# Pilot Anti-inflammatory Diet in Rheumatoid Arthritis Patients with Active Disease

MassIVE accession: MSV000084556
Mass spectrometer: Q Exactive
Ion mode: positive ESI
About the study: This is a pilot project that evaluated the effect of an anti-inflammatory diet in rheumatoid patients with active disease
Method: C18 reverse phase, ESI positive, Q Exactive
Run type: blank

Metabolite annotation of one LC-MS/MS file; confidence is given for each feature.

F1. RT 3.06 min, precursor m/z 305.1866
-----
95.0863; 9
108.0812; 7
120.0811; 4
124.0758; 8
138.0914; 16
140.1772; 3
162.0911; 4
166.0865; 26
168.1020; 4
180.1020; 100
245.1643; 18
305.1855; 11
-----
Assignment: Composition C17H25N2O3+; not identified further.
Peak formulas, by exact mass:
305.1855 = precursor
245.1643 = C15H21N2O+ loss of C2H4O2
180.1020 = C10H14NO2+ loss of C7H11NO
168.1020 = C9H14NO2+ loss of C8H11NO
166.0865 = C9H12NO2+ loss of C8H13NO
162.0911 = C10H12NO+ loss of C7H13NO2
138.0914 = C8H12NO+ loss of C9H13NO2
124.0758 = C7H10NO+ loss of C10H15NO2
108.0812 = C7H10N+ loss of C10H15NO3
95.0863 = C7H11+

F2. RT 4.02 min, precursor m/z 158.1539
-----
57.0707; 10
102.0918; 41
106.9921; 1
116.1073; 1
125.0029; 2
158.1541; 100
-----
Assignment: Likely formula C9H19NO ([M+H]+, ion C9H20NO+).
Peak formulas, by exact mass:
158.1541 = precursor
102.0918 = C5H12NO+ loss of C4H8
57.0707 = C4H9+ loss of C5H11NO

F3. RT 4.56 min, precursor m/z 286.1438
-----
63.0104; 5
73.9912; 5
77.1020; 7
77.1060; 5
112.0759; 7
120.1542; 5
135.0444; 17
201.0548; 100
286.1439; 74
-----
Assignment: Composition C17H20NO3+; not identified further. Class: Benzodioxoles.
Peak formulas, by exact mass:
286.1439 = precursor
201.0548 = C12H9O3+ loss of C5H11N
135.0444 = C8H7O2+ loss of C9H13NO
112.0759 = C6H10NO+ loss of C11H10O2

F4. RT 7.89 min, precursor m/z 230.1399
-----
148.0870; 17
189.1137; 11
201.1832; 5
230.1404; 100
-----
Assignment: Composition C12H16N5+; not identified further.
Peak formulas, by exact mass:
230.1404 = precursor
189.1137 = C10H13N4+ loss of C2H3N
148.0870 = C8H10N3+ loss of C4H6N2

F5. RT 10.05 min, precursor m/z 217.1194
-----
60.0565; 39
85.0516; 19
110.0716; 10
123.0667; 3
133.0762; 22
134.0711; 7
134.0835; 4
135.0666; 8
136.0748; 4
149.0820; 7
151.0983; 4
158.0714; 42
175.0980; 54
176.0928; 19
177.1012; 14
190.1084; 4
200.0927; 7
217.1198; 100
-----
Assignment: Composition C10H13N6+; not identified further.
Peak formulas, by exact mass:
217.1198 = precursor
200.0927 = C10H10N5+ loss of NH3
190.1084 = C9H12N5+ loss of HCN
176.0928 = C8H10N5+ loss of C2H3N
175.0980 = C9H11N4+ loss of CH2N2
158.0714 = C9H8N3+ loss of CH5N3
151.0983 = C7H11N4+ loss of C3H2N2
149.0820 = C7H9N4+ loss of C3H4N2
135.0666 = C6H7N4+ loss of C4H6N2
134.0711 = C7H8N3+ loss of C3H5N3
133.0762 = C8H9N2+ loss of C2H4N4
123.0667 = C5H7N4+ loss of C5H6N2
110.0716 = C5H8N3+ loss of C5H5N3

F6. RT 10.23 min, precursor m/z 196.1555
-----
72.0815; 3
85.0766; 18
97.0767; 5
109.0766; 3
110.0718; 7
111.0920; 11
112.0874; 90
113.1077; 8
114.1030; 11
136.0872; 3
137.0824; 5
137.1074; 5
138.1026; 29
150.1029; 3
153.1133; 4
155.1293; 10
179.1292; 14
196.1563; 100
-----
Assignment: Best ion formula, uncertain: C9H18N5+.
Peak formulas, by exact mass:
196.1563 = precursor
179.1292 = C9H15N4+ loss of NH3
155.1293 = C7H15N4+ loss of C2H3N
153.1133 = C7H13N4+ loss of C2H5N
138.1026 = C7H12N3+ loss of C2H6N2
137.1074 = C8H13N2+ loss of CH5N3
137.0824 = C6H9N4+ loss of C3H9N
114.1030 = C5H12N3+ loss of C4H6N2
113.1077 = C6H13N2+ loss of C3H5N3
112.0874 = C5H10N3+ loss of C4H8N2
111.0920 = C6H11N2+ loss of C3H7N3
110.0718 = C5H8N3+ loss of C4H10N2
97.0767 = C5H9N2+ loss of C4H9N3
85.0766 = C4H9N2+ loss of C5H9N3

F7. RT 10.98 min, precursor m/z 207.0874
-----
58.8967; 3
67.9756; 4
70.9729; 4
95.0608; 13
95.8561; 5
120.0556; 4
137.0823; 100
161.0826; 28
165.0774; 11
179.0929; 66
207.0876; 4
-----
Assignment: Composition C9H11N4O2+; not identified further.
Peak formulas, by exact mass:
207.0876 = precursor
179.0929 = C8H11N4O+ loss of CO
165.0774 = C7H9N4O+ loss of C2H2O
161.0826 = C8H9N4+ loss of CH2O2
137.0823 = C6H9N4+ loss of C3H2O2
120.0556 = C6H6N3+ loss of C3H5NO2
95.0608 = C5H7N2+ loss of C4H4N2O2
